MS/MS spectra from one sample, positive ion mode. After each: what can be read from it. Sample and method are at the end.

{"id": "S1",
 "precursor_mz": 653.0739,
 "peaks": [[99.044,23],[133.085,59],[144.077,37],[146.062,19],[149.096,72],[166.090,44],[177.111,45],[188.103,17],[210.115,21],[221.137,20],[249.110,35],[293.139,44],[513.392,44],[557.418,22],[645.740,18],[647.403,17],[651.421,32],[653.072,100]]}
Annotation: Not annotated. tR 714 s.

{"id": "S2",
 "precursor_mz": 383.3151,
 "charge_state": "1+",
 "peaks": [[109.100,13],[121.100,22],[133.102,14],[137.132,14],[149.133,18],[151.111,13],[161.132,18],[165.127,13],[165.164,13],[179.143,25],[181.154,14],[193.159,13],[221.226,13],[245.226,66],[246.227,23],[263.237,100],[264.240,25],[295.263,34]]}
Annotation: Level 3: related to the [M+H]+ ion of Ricinoleic acid-C9:0, CCCCCCCCC(=O)OC(CC=CCCCCCCCC(=O)O)CCCCCC, with -C4H8 (-56.0626 Da). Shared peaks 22, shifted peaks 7. So [M+H]+ of C23H42O4. The link is tentative. tR 662 s.

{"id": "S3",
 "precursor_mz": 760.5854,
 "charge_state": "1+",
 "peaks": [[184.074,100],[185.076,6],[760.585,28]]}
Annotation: Ion C42H83NO8P+, likely [M+H]+ of C42H82NO8P; structure open. Class: Glycerophospholipids. tR 686 s.

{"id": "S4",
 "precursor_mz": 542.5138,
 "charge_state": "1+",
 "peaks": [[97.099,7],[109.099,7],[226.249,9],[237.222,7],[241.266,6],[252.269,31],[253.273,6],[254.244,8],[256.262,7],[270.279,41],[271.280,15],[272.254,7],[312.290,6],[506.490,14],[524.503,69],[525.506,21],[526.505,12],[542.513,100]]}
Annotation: Ion C33H68NO4+, likely [M+H]+ of C33H67NO4; structure open. Class: Sphingolipids. tR 740 s.

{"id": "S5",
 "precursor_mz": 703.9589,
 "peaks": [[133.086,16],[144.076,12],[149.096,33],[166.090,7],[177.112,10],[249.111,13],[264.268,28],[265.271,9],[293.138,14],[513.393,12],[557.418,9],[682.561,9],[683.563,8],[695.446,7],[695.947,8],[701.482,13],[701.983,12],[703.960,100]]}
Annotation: Unassigned. tR 732 s.

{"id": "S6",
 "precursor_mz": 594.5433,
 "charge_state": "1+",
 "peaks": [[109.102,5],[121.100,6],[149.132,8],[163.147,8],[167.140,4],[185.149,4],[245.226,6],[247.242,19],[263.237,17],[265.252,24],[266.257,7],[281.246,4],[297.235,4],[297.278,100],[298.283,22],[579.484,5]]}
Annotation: Fragments: 297.278 C19H37O2+, 265.252 C18H33O+, 247.242 C18H31+. Ion C37H72NO4+, likely [M+NH4]+ of C37H68O4; structure open. tR 681 s.
Candidates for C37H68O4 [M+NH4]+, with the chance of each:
  methyl (Z,12R)-12-[(Z)-octadec-9-enoyl]oxyoctadec-9-enoate, CCCCCCCCC=CCCCCCCCC(=O)OC(CC=CCCCCCCCC(=O)OC)CCCCCC (0.25)
  9-[(9Z,12Z)-octadeca-9,12-dienoyl]oxynonadecanoic acid, CCCCCC=CCC=CCCCCCCCC(=O)OC(CCCCCCCCCC)CCCCCCCC(=O)O (0.08)
  not listed (0.67)

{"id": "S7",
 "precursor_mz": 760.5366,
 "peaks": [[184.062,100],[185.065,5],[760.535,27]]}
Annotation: No confident match or formula. tR 718 s.

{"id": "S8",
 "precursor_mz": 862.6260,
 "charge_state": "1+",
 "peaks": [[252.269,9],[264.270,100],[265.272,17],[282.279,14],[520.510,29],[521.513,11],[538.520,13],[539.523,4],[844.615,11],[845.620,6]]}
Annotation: Lipid Hex2Cer 18:1;O2/16:0 (C46H87NO13, [M+H]+), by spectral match. Double-bond positions are not determined. Compound class: dihexosylceramide. tR 697 s.

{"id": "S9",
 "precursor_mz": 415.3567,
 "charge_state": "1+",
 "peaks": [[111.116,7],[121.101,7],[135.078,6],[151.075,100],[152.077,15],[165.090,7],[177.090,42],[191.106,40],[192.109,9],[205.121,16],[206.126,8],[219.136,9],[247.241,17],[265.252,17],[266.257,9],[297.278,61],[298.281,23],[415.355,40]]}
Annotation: Ion formula probably C28H47O2+. tR 710 s.

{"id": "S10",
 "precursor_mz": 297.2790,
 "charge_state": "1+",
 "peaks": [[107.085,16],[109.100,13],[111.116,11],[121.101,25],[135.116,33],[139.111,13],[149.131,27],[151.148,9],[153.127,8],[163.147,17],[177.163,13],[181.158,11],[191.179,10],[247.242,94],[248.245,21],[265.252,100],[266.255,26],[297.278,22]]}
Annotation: The ion is C19H37O2+. Class: Fatty Acyls. tR 687 s.

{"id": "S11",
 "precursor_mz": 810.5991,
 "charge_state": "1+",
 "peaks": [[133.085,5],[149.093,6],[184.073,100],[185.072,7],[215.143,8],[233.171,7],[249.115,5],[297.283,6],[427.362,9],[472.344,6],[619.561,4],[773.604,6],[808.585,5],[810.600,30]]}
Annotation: Main product ions: 472.344 C29H46NO4+, 215.143 C15H19O+, 184.073 C5H15NO4P+. phosphatidylcholine; PC 38:4; C46H84NO8P; [M+H]+. tR 691 s.

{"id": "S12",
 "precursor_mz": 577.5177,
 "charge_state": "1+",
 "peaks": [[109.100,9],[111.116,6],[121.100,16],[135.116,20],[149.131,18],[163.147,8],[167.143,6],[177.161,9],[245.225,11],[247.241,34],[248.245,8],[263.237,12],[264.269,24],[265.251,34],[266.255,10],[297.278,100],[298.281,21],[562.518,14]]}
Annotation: The ion is C37H69O4+. Class: Fatty Acyls. tR 687 s.

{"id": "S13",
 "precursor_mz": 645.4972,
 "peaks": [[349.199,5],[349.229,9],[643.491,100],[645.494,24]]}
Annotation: Not annotated. tR 753 s.

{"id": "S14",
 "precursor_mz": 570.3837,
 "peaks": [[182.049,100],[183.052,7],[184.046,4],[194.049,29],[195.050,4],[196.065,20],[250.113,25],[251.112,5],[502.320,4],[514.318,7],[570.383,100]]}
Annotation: No confident match or formula. tR 659 s.

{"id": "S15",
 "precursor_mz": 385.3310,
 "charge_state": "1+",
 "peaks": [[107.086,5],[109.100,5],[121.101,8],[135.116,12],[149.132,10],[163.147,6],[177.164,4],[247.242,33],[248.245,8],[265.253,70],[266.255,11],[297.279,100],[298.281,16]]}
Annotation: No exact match. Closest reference: Methyl 12-hydroxyoctadecanoate, CCCCCCC(O)CCCCCCCCCCC(=O)OC ([M+H]+ 315.2894), shifted by +70.0419 (+C4H6O). (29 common, 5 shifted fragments) So [M+H]+ of C23H44O4. The formula is firmer than the structure. tR 690 s.

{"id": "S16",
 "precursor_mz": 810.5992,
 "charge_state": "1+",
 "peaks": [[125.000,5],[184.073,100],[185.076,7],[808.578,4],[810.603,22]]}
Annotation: phosphatidylcholine; PC 38:4; C46H84NO8P; [M+H]+. Sum composition; the individual chains are not resolved. tR 644 s.

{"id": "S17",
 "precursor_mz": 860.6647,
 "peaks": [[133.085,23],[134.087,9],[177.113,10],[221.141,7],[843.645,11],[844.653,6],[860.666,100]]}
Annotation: Not annotated. tR 665 s.

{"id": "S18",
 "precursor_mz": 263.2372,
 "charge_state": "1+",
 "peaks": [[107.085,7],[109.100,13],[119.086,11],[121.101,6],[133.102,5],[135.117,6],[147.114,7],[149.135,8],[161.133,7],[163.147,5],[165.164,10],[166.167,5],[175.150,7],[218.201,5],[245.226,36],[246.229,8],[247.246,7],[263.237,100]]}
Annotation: The ion is C18H31O+. Class: Fatty Acyls. tR 652 s.

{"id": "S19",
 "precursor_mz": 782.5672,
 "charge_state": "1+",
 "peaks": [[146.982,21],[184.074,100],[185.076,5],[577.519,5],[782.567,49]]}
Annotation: The ion is C42H82NNaO8P+. Class: Glycerophospholipids. tR 653 s.

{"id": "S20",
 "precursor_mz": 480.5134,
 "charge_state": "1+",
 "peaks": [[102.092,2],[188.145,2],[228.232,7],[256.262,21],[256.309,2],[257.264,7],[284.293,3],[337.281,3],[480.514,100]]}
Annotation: Assigned ions: 256.262 C16H34NO+, 228.232 C14H30NO+. Ion C32H66NO+, likely [M+H]+ of C32H65NO; structure open. tR 679 s.
Candidates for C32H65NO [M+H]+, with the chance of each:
  N-octadecyltetradecanamide, CCCCCCCCCCCCCCCCCCNC(=O)CCCCCCCCCCCCC (0.46)
  N-hexadecylhexadecanamide, CCCCCCCCCCCCCCCCNC(=O)CCCCCCCCCCCCCCC (0.17)
  not listed (0.37)

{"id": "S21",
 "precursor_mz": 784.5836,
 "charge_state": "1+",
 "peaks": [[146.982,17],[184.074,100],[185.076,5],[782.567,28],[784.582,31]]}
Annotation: Ion C44H83NO8P+, likely [M+H]+ of C44H82NO8P; structure open. Class: Glycerophospholipids. tR 652 s.

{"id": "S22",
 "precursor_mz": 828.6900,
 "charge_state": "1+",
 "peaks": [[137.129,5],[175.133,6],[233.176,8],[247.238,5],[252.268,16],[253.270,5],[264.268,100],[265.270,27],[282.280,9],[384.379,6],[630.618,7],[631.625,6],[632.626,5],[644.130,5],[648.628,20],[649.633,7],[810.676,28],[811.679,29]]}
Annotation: Ion C48H94NO9+, likely [M+H]+ of C48H93NO9; structure open. Class: Sphingolipids. tR 711 s.
Candidates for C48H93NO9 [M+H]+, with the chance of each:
  CCCCCCCCCCCCCC=CC(O)C(COC1OC(CO)C(O)C(O)C1O)NC(=O)OCCCCCCCCCCCCCCCCCCCCCCC (0.07)
  not listed (0.93)

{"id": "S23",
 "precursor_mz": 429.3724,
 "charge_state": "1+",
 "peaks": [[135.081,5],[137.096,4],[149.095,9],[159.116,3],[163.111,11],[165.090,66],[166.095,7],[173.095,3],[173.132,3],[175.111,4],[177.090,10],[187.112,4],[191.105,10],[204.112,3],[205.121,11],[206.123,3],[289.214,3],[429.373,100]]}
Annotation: The ion is C29H49O2+. Class: Prenol lipids. tR 734 s.

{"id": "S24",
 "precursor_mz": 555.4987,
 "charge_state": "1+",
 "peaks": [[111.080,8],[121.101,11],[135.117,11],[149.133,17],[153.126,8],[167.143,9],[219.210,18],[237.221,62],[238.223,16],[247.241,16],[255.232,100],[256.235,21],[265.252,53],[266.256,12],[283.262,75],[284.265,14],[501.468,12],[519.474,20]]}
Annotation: Fragment formulas: 283.262 C18H35O2+, 255.232 C16H31O2+, 237.221 C16H29O+. The ion is C34H67O5+. Class: Fatty Acyls. tR 740 s.

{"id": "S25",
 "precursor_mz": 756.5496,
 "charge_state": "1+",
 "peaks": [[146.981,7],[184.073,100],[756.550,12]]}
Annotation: Ion C42H79NO8P+, likely [M+H]+ of C42H78NO8P; structure open. Class: Glycerophospholipids. tR 653 s.

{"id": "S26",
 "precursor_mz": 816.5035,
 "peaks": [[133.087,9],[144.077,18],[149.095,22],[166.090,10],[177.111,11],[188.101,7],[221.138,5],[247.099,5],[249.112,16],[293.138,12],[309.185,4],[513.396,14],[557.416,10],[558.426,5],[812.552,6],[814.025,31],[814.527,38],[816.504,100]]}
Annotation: Not annotated. tR 729 s.

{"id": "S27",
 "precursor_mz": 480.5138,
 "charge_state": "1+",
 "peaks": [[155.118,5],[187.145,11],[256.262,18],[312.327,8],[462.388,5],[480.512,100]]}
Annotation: Fragment formulas: 312.327 C20H42NO+, 256.262 C16H34NO+. The ion is C32H66NO+. tR 647 s.
Candidates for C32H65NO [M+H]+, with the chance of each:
  N-hexadecylhexadecanamide, CCCCCCCCCCCCCCCCNC(=O)CCCCCCCCCCCCCCC (0.35)
  2-ethyl-N-hexadecyltetradecanamide, CCCCCCCCCCCCCCCCNC(=O)C(CC)CCCCCCCCCCCC (0.09)
  N-dodecyl-N-hexadecylbutanamide, CCCCCCCCCCCCCCCCN(CCCCCCCCCCCC)C(=O)CCC (0.07)
  N-dodecylicosanamide, CCCCCCCCCCCCCCCCCCCC(=O)NCCCCCCCCCCCC (0.06)
  not listed (0.43)

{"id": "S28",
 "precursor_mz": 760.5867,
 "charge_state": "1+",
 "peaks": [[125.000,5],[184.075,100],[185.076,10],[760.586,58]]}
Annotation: Fragments: 184.075 C12H10NO+, 125.000 C2H6O4P+. PC 34:1, C42H82NO8P, [M+H]+; phosphatidylcholine by its class-specific fragments. tR 653 s.

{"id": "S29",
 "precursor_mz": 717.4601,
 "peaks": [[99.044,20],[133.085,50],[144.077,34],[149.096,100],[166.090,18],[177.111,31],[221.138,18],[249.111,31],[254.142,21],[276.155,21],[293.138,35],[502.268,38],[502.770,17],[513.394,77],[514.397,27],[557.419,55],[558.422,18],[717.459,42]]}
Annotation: Unassigned. tR 731 s.

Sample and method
Sample origin: Homo sapiens
MS platform: maXis
Study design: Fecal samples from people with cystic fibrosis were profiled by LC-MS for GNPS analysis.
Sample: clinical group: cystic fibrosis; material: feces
Study: CF Fecal study
Keywords: cystic fibrosis, fecal
Repository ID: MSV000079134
